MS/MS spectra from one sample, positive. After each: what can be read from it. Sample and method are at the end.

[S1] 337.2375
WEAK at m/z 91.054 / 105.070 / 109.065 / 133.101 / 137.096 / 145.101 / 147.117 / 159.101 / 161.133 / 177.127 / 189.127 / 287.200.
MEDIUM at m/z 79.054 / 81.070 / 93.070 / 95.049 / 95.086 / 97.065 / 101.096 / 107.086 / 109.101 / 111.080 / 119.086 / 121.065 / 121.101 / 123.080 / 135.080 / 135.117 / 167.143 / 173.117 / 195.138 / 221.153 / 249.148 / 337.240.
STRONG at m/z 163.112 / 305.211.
Ion formula C20H33O4+; adduct and structure open. Confidence 1.00. Retention time: 10.5 min.
Fragment ions: 337.240 = C20H33O4+ (precursor); 305.211 = C19H29O3+ (loss of CH4O); 287.200 = C19H27O2+ (loss of CH6O2); 249.148 = C15H21O3+ (loss of C5H12O); 221.153 = C14H21O2+; 195.138 = C12H19O2+; 177.127 = C12H17O+; 173.117 = C9H17O3+; 167.143 = C11H19O+; 163.112 = C11H15O+; 159.101 = C8H15O3+; 147.117 = C11H15+; 137.096 = C9H13O+; 135.117 = C10H15+; 135.080 = C9H11O+; 123.080 = C8H11O+; 121.065 = C8H9O+; 119.086 = C9H11+; 111.080 = C7H11O+; 109.101 = C8H13+; 109.065 = C7H9O+; 107.086 = C8H11+; 105.070 = C8H9+; 101.096 = C6H13O+; 97.065 = C6H9O+; 95.086 = C7H11+; 95.049 = C6H7O+; 93.070 = C7H9+; 81.070 = C6H9+; 79.054 = C6H7+

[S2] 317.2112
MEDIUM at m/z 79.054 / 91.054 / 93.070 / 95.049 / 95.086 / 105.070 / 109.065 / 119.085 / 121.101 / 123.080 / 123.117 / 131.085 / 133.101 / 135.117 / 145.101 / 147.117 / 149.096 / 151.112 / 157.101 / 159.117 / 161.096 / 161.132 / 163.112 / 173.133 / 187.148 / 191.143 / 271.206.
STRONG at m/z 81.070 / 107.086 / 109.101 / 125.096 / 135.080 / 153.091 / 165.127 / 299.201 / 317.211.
Ion formula C20H29O3+; adduct and structure open. Confidence 1.00. Retention time: 10.5 min.
Fragment ions: 317.211 = C20H29O3+ (precursor); 299.201 = C20H27O2+ (loss of H2O); 271.206 = C19H27O+ (loss of CH2O2); 191.143 = C13H19O+; 187.148 = C14H19+; 173.133 = C13H17+; 165.127 = C11H17O+; 163.112 = C11H15O+; 161.132 = C12H17+; 161.096 = C11H13O+; 159.117 = C12H15+; 157.101 = C12H13+; 153.091 = C9H13O2+; 151.112 = C10H15O+; 149.096 = C10H13O+; 147.117 = C11H15+; 145.101 = C11H13+; 135.117 = C10H15+; 135.080 = C9H11O+; 131.085 = C10H11+; 125.096 = C8H13O+; 123.117 = C9H15+; 123.080 = C8H11O+; 119.085 = C9H11+; 109.101 = C8H13+; 109.065 = C7H9O+; 107.086 = C8H11+; 105.070 = C8H9+; 95.086 = C7H11+; 95.049 = C6H7O+; 93.070 = C7H9+; 91.054 = C7H7+; 81.070 = C6H9+; 79.054 = C6H7+

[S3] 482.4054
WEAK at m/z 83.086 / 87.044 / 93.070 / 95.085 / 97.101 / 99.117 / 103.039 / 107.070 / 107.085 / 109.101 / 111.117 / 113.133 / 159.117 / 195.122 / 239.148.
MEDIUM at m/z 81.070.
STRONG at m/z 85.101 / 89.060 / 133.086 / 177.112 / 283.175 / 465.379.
C25H56NO7+; most likely C25H52O7 as [M+NH4]+. No structure assigned. Class: Organooxygen compounds. Confidence 0.97. Retention time: 10.8 min.
Fragment ions: 465.379 = C25H53O7+ (loss of NH3); 283.175 = C12H27O7+; 239.148 = C10H23O6+; 111.117 = C8H15+; 109.101 = C8H13+; 107.085 = C8H11+; 99.117 = C7H15+; 95.085 = C7H11+; 85.101 = C6H13+; 83.086 = C6H11+; 81.070 = C6H9+
Candidates for C25H52O7 [M+NH4]+, with the chance of each: CCCCCCCCCCCCCOCCOCCOCCOCCOCCOCCO (0.30); CC(C)CCCCCCCCCCOCCOCCOCCOCCOCCOCCO (0.09); something else (0.61)

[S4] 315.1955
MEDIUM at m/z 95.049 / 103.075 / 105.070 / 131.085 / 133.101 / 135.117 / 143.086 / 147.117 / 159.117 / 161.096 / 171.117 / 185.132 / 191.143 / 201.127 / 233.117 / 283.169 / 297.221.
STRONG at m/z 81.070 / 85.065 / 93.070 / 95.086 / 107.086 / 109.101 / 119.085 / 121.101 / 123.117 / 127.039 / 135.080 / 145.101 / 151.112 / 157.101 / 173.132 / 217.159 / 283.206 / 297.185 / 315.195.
Ion formula C20H27O3+; adduct and structure open. Confidence 1.00. Retention time: 10.8 min.
Fragment ions: 315.195 = C20H27O3+ (precursor); 297.185 = C20H25O2+ (loss of H2O); 283.169 = C19H23O2+ (loss of CH4O); 233.117 = C14H17O3+ (loss of C6H10); 217.159 = C15H21O+ (loss of C5H6O2); 201.127 = C14H17O+; 191.143 = C13H19O+; 185.132 = C14H17+; 173.132 = C13H17+; 171.117 = C13H15+; 161.096 = C11H13O+; 159.117 = C12H15+; 157.101 = C12H13+; 151.112 = C10H15O+; 147.117 = C11H15+; 145.101 = C11H13+; 143.086 = C11H11+; 135.117 = C10H15+; 135.080 = C9H11O+; 131.085 = C10H11+; 127.039 = C6H7O3+; 123.117 = C9H15+; 119.085 = C9H11+; 109.101 = C8H13+; 107.086 = C8H11+; 105.070 = C8H9+; 103.075 = C5H11O2+; 95.086 = C7H11+; 95.049 = C6H7O+; 93.070 = C7H9+; 85.065 = C5H9O+; 81.070 = C6H9+

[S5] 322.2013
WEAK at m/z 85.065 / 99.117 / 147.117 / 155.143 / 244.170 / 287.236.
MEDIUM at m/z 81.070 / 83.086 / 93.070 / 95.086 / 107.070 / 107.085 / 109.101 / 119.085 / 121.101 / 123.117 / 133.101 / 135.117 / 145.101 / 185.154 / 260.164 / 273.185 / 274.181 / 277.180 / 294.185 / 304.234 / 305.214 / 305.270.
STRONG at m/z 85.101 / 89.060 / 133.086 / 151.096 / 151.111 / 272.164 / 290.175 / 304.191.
Ion formula C18H28NO4+; adduct and structure open. Confidence 0.99. Retention time: 10.6 min.
Fragment ions: 304.191 = C18H26NO3+ (loss of H2O); 290.175 = C17H24NO3+ (loss of CH4O); 277.180 = C17H25O3+ (loss of CH3NO); 274.181 = C17H24NO2+ (loss of CH4O2); 272.164 = C17H22NO2+ (loss of CH6O2); 260.164 = C16H22NO2+ (loss of C2H6O2); 244.170 = C16H22NO+ (loss of C2H6O3); 185.154 = C11H21O2+; 155.143 = C10H19O+; 151.111 = C10H15O+; 151.096 = C6H15O4+; 147.117 = C11H15+; 145.101 = C11H13+; 135.117 = C10H15+; 123.117 = C9H15+; 119.085 = C9H11+; 109.101 = C8H13+; 107.085 = C8H11+; 107.070 = C4H11O3+; 99.117 = C7H15+; 95.086 = C7H11+; 93.070 = C7H9+; 85.101 = C6H13+; 85.065 = C5H9O+; 83.086 = C6H11+; 81.070 = C6H9+

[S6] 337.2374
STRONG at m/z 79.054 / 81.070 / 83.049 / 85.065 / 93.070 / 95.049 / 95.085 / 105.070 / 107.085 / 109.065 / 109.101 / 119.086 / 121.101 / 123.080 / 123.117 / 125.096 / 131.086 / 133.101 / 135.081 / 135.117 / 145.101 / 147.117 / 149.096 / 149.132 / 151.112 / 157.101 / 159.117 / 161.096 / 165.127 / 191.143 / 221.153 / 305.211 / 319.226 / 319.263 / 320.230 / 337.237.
Ion formula C20H33O4+; adduct and structure open. Confidence 1.00. Retention time: 10.6 min.
Fragment ions: 337.237 = C20H33O4+ (precursor); 319.226 = C20H31O3+ (loss of H2O); 305.211 = C19H29O3+ (loss of CH4O); 221.153 = C14H21O2+; 191.143 = C13H19O+; 165.127 = C11H17O+; 161.096 = C11H13O+; 159.117 = C12H15+; 157.101 = C12H13+; 151.112 = C10H15O+; 149.132 = C11H17+; 149.096 = C10H13O+; 147.117 = C11H15+; 145.101 = C11H13+; 135.117 = C10H15+; 135.081 = C9H11O+; 131.086 = C10H11+; 125.096 = C8H13O+; 123.117 = C9H15+; 123.080 = C8H11O+; 119.086 = C9H11+; 109.101 = C8H13+; 109.065 = C7H9O+; 107.085 = C8H11+; 105.070 = C8H9+; 95.085 = C7H11+; 95.049 = C6H7O+; 93.070 = C7H9+; 85.065 = C5H9O+; 83.049 = C5H7O+; 81.070 = C6H9+; 79.054 = C6H7+

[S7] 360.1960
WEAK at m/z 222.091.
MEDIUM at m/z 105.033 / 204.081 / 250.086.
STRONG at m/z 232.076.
Ion formula C24H26NO2+; adduct and structure open. Class: Benzene and substituted derivatives. Confidence 1.00. Retention time: 10.2 min.
Fragment ions: 250.086 = C16H12NO2+; 232.076 = C16H10NO+; 204.081 = C15H10N+; 105.033 = C7H5O+
Candidates for C24H27NO3 [M+H-H2O]+, with the chance of each: 5-Hydroxy-Octocrylen, CCC(CCC(C)O)COC(=O)C(C#N)=C(c1ccccc1)c1ccccc1 (0.30); something else (0.70)

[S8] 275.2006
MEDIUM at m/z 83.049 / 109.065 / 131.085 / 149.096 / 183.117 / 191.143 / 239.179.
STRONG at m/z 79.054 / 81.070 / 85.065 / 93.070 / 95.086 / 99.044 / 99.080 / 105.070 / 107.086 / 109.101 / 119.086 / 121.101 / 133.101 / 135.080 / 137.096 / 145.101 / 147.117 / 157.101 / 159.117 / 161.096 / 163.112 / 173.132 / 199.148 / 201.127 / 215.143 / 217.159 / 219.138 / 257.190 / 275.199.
Ion formula C18H27O2+; adduct and structure open. Confidence 1.00. Retention time: 10.2 min.
Fragment ions: 275.199 = C18H27O2+ (precursor); 257.190 = C18H25O+ (loss of H2O); 239.179 = C18H23+ (loss of 2 H2O); 219.138 = C14H19O2+ (loss of C4H8); 217.159 = C15H21O+ (loss of C3H6O); 215.143 = C15H19O+ (loss of C3H8O); 201.127 = C14H17O+ (loss of C4H10O); 199.148 = C15H19+ (loss of C3H8O2); 191.143 = C13H19O+ (loss of C5H8O); 173.132 = C13H17+; 163.112 = C11H15O+; 161.096 = C11H13O+; 159.117 = C12H15+; 157.101 = C12H13+; 149.096 = C10H13O+; 147.117 = C11H15+; 145.101 = C11H13+; 137.096 = C9H13O+; 135.080 = C9H11O+; 131.085 = C10H11+; 119.086 = C9H11+; 109.101 = C8H13+; 109.065 = C7H9O+; 107.086 = C8H11+; 105.070 = C8H9+; 99.080 = C6H11O+; 99.044 = C5H7O2+; 95.086 = C7H11+; 93.070 = C7H9+; 85.065 = C5H9O+; 83.049 = C5H7O+; 81.070 = C6H9+; 79.054 = C6H7+
Candidates for C18H26O2 [M+H]+, with the chance of each: CC(=O)CCC=C(C)C=CC1C(C)=CC(=O)CC1(C)C (0.06); CC(=O)C=CC=C(C)C=CC1=C(C)C(O)CCC1(C)C (0.04); CC(=O)C=CC=C(C)C=CC12OC1(C)CCCC2(C)C (0.04); something else (0.86)

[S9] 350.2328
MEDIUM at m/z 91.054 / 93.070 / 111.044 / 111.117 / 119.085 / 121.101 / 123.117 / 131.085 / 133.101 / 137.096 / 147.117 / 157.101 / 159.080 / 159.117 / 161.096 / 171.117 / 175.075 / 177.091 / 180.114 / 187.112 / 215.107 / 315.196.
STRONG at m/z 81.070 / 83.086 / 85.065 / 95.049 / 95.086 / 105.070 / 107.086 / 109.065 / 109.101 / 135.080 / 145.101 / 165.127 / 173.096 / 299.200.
Ion formula C20H32NO4+; adduct and structure open. Confidence 1.00. Retention time: 10.4 min.
Fragment ions: 315.196 = C20H27O3+ (loss of H2O + NH3); 187.112 = C13H15O+; 180.114 = C11H16O2+•; 177.091 = C11H13O2+; 175.075 = C11H11O2+; 173.096 = C12H13O+; 171.117 = C13H15+; 165.127 = C11H17O+; 161.096 = C11H13O+; 159.117 = C12H15+; 159.080 = C11H11O+; 157.101 = C12H13+; 147.117 = C11H15+; 145.101 = C11H13+; 137.096 = C9H13O+; 135.080 = C9H11O+; 131.085 = C10H11+; 123.117 = C9H15+; 119.085 = C9H11+; 111.117 = C8H15+; 111.044 = C6H7O2+; 109.101 = C8H13+; 109.065 = C7H9O+; 107.086 = C8H11+; 105.070 = C8H9+; 95.086 = C7H11+; 95.049 = C6H7O+; 93.070 = C7H9+; 91.054 = C7H7+; 85.065 = C5H9O+; 83.086 = C6H11+; 81.070 = C6H9+

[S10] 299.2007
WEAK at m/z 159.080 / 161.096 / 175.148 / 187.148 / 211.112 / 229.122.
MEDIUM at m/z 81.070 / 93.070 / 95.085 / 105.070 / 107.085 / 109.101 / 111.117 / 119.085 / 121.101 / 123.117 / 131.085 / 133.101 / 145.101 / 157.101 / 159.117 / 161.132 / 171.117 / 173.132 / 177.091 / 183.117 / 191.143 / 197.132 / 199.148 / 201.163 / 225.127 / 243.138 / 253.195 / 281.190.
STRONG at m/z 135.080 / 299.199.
Ion formula C20H27O2+; adduct and structure open. Confidence 1.00. Retention time: 10.6 min.
Fragment ions: 299.199 = C20H27O2+ (precursor); 281.190 = C20H25O+ (loss of H2O); 253.195 = C19H25+ (loss of CH2O2); 243.138 = C16H19O2+ (loss of C4H8); 229.122 = C15H17O2+ (loss of C5H10); 225.127 = C16H17O+ (loss of C4H10O); 211.112 = C15H15O+ (loss of C5H12O); 201.163 = C15H21+ (loss of C5H6O2); 199.148 = C15H19+; 197.132 = C15H17+; 191.143 = C13H19O+; 187.148 = C14H19+; 183.117 = C14H15+; 177.091 = C11H13O2+; 175.148 = C13H19+; 173.132 = C13H17+; 171.117 = C13H15+; 161.132 = C12H17+; 161.096 = C11H13O+; 159.117 = C12H15+; 159.080 = C11H11O+; 157.101 = C12H13+; 145.101 = C11H13+; 135.080 = C9H11O+; 131.085 = C10H11+; 123.117 = C9H15+; 119.085 = C9H11+; 111.117 = C8H15+; 109.101 = C8H13+; 107.085 = C8H11+; 105.070 = C8H9+; 95.085 = C7H11+; 93.070 = C7H9+; 81.070 = C6H9+

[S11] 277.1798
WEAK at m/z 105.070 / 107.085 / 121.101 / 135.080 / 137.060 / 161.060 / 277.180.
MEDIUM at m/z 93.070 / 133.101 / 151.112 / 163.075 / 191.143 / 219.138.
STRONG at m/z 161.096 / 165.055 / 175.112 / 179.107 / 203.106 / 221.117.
Ion formula C17H25O3+; adduct and structure open. Confidence 1.00. Retention time: 10.4 min.
Fragment ions: 277.180 = C17H25O3+ (precursor); 221.117 = C13H17O3+ (loss of C4H8); 219.138 = C14H19O2+ (loss of C3H6O); 203.106 = C13H15O2+ (loss of C4H10O); 191.143 = C13H19O+ (loss of C4H6O2); 179.107 = C11H15O2+ (loss of C6H10O); 175.112 = C12H15O+; 165.055 = C9H9O3+; 163.075 = C10H11O2+; 161.096 = C11H13O+; 151.112 = C10H15O+; 137.060 = C8H9O2+; 93.070 = C7H9+

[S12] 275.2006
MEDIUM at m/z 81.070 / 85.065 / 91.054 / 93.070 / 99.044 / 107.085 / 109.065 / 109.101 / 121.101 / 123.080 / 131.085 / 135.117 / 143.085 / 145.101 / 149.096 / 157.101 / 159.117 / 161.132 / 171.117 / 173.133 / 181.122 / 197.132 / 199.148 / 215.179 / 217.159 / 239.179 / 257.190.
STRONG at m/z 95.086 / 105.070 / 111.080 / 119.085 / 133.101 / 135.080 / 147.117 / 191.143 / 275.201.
Ion formula C18H27O2+; adduct and structure open. Confidence 1.00. Retention time: 10.5 min.
Fragment ions: 275.201 = C18H27O2+ (precursor); 257.190 = C18H25O+ (loss of H2O); 239.179 = C18H23+ (loss of 2 H2O); 217.159 = C15H21O+ (loss of C3H6O); 215.179 = C16H23+ (loss of C2H4O2); 199.148 = C15H19+ (loss of C3H8O2); 197.132 = C15H17+ (loss of C3H10O2); 191.143 = C13H19O+ (loss of C5H8O); 181.122 = C11H17O2+ (loss of C7H10); 173.133 = C13H17+; 171.117 = C13H15+; 161.132 = C12H17+; 159.117 = C12H15+; 157.101 = C12H13+; 149.096 = C10H13O+; 147.117 = C11H15+; 145.101 = C11H13+; 143.085 = C11H11+; 135.117 = C10H15+; 135.080 = C9H11O+; 131.085 = C10H11+; 123.080 = C8H11O+; 119.085 = C9H11+; 111.080 = C7H11O+; 109.101 = C8H13+; 109.065 = C7H9O+; 107.085 = C8H11+; 105.070 = C8H9+; 99.044 = C5H7O2+; 95.086 = C7H11+; 93.070 = C7H9+; 91.054 = C7H7+; 85.065 = C5H9O+; 81.070 = C6H9+

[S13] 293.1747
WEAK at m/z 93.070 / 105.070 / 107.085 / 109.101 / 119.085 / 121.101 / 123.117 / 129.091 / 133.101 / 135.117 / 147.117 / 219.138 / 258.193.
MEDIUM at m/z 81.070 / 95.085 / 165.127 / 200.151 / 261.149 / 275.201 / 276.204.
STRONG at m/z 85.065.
Ion formula C17H25O4+; adduct and structure open. Confidence 0.99. Retention time: 10.5 min.
Fragment ions: 261.149 = C16H21O3+ (loss of CH4O); 219.138 = C14H19O2+ (loss of C3H6O2); 165.127 = C11H17O+; 129.091 = C7H13O2+; 109.101 = C8H13+; 107.085 = C8H11+; 95.085 = C7H11+; 85.065 = C5H9O+; 81.070 = C6H9+

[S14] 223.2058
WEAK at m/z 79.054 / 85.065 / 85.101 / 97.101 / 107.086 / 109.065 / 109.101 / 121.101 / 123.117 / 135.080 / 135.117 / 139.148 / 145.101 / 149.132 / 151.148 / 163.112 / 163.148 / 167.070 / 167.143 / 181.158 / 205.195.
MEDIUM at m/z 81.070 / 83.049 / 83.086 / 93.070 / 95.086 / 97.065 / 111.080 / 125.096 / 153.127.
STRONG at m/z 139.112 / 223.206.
C15H27O+; most likely C15H26O as [M+H]+. No structure assigned. Confidence 0.97. Retention time: 10.8 min.
Fragment ions: 223.206 = C15H27O+ (precursor); 205.195 = C15H25+ (loss of H2O); 181.158 = C12H21O+ (loss of C3H6); 167.143 = C11H19O+ (loss of C4H8); 153.127 = C10H17O+ (loss of C5H10); 149.132 = C11H17+ (loss of C4H10O); 139.148 = C10H19+ (loss of C5H8O); 139.112 = C9H15O+ (loss of C6H12); 135.117 = C10H15+ (loss of C5H12O); 125.096 = C8H13O+ (loss of C7H14); 123.117 = C9H15+; 111.080 = C7H11O+; 109.101 = C8H13+; 107.086 = C8H11+; 97.101 = C7H13+; 97.065 = C6H9O+; 95.086 = C7H11+; 93.070 = C7H9+; 85.101 = C6H13+; 83.086 = C6H11+; 83.049 = C5H7O+; 81.070 = C6H9+; 79.054 = C6H7+

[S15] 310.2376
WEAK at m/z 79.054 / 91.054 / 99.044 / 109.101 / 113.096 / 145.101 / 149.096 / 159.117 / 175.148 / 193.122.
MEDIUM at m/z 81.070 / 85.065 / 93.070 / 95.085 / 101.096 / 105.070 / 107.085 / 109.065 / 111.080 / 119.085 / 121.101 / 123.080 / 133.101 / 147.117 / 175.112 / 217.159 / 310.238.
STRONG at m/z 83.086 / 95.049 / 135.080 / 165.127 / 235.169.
Ion formula C18H32NO3+; adduct and structure open. Confidence 0.97. Retention time: 10.6 min.
Fragment ions: 310.238 = C18H32NO3+ (precursor); 235.169 = C15H23O2+ (loss of C3H9NO); 217.159 = C15H21O+ (loss of C3H11NO2); 193.122 = C12H17O2+; 175.148 = C13H19+; 165.127 = C11H17O+; 147.117 = C11H15+; 135.080 = C9H11O+; 123.080 = C8H11O+; 119.085 = C9H11+; 111.080 = C7H11O+; 109.065 = C7H9O+; 107.085 = C8H11+; 105.070 = C8H9+; 101.096 = C6H13O+; 95.085 = C7H11+; 95.049 = C6H7O+; 93.070 = C7H9+; 85.065 = C5H9O+; 83.086 = C6H11+; 81.070 = C6H9+

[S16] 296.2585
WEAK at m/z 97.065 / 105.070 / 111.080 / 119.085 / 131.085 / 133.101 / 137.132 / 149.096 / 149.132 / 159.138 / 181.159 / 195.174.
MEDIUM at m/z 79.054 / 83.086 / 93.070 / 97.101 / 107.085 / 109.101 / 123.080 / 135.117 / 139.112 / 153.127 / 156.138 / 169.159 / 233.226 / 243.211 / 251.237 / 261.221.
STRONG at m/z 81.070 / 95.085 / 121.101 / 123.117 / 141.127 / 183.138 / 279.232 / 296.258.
Ion formula C18H34NO2+; adduct and structure open. Confidence 1.00. Retention time: 10.3 min.
Fragment ions: 296.258 = C18H34NO2+ (precursor); 279.232 = C18H31O2+ (loss of NH3); 261.221 = C18H29O+ (loss of H2O + NH3); 251.237 = C17H31O+ (loss of CH3NO); 243.211 = C18H27+ (loss of 2 H2O + NH3); 233.226 = C17H29+ (loss of CH5NO2); 195.174 = C13H23O+; 183.138 = C11H19O2+; 181.159 = C12H21O+; 169.159 = C11H21O+; 156.138 = C9H18NO+; 153.127 = C10H17O+; 149.132 = C11H17+; 149.096 = C10H13O+; 141.127 = C9H17O+; 139.112 = C9H15O+; 135.117 = C10H15+; 123.117 = C9H15+; 123.080 = C8H11O+; 119.085 = C9H11+; 109.101 = C8H13+; 107.085 = C8H11+; 97.101 = C7H13+; 97.065 = C6H9O+; 95.085 = C7H11+; 93.070 = C7H9+; 83.086 = C6H11+; 81.070 = C6H9+; 79.054 = C6H7+

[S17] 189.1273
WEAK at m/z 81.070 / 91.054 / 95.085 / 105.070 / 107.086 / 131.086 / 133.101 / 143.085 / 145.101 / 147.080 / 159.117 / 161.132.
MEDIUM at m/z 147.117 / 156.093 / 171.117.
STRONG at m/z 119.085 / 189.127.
Ion formula C13H17O+; adduct and structure open. Confidence 1.00. Retention time: 10.2 min.
Fragment ions: 189.127 = C13H17O+ (precursor); 171.117 = C13H15+ (loss of H2O); 161.132 = C12H17+ (loss of CO); 159.117 = C12H15+ (loss of CH2O); 156.093 = C12H12+•; 147.117 = C11H15+ (loss of C2H2O); 145.101 = C11H13+ (loss of C2H4O); 143.085 = C11H11+ (loss of C2H6O); 119.085 = C9H11+ (loss of C4H6O); 105.070 = C8H9+ (loss of C5H8O); 95.085 = C7H11+ (loss of C6H6O); 91.054 = C7H7+ (loss of C6H10O)

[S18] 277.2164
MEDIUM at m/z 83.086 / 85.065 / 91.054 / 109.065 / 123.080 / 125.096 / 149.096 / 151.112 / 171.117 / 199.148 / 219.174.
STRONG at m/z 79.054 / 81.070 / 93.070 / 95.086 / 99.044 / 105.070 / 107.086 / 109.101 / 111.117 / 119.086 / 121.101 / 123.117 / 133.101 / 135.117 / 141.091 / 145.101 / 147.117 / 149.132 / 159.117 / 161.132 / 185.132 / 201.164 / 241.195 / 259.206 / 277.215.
Ion formula C18H29O2+; adduct and structure open. Class: Prenol lipids. Confidence 1.00. Retention time: 10.7 min.
Fragment ions: 277.215 = C18H29O2+ (precursor); 259.206 = C18H27O+ (loss of H2O); 241.195 = C18H25+ (loss of 2 H2O); 219.174 = C15H23O+ (loss of C3H6O); 201.164 = C15H21+ (loss of C3H8O2); 199.148 = C15H19+ (loss of C3H10O2); 161.132 = C12H17+; 159.117 = C12H15+; 151.112 = C10H15O+; 149.132 = C11H17+; 149.096 = C10H13O+; 147.117 = C11H15+; 145.101 = C11H13+; 141.091 = C8H13O2+; 135.117 = C10H15+; 125.096 = C8H13O+; 123.117 = C9H15+; 123.080 = C8H11O+; 119.086 = C9H11+; 111.117 = C8H15+; 109.101 = C8H13+; 109.065 = C7H9O+; 107.086 = C8H11+; 105.070 = C8H9+; 99.044 = C5H7O2+; 95.086 = C7H11+; 93.070 = C7H9+; 91.054 = C7H7+; 85.065 = C5H9O+; 83.086 = C6H11+; 81.070 = C6H9+; 79.054 = C6H7+

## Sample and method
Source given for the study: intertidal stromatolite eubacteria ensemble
Mass spectrometer: Q Exactive
Preparation in this study: Water filtered, solid-phase extracted (PPL), eluted with methanol; reverse-phase C18 LC-MS on Q Exactive, positive electrospray.
Setting: stromatolite barrage pool
Extract: methanol (100%)
Site: S10
Material: pool water (dissolved organic matter)
Method: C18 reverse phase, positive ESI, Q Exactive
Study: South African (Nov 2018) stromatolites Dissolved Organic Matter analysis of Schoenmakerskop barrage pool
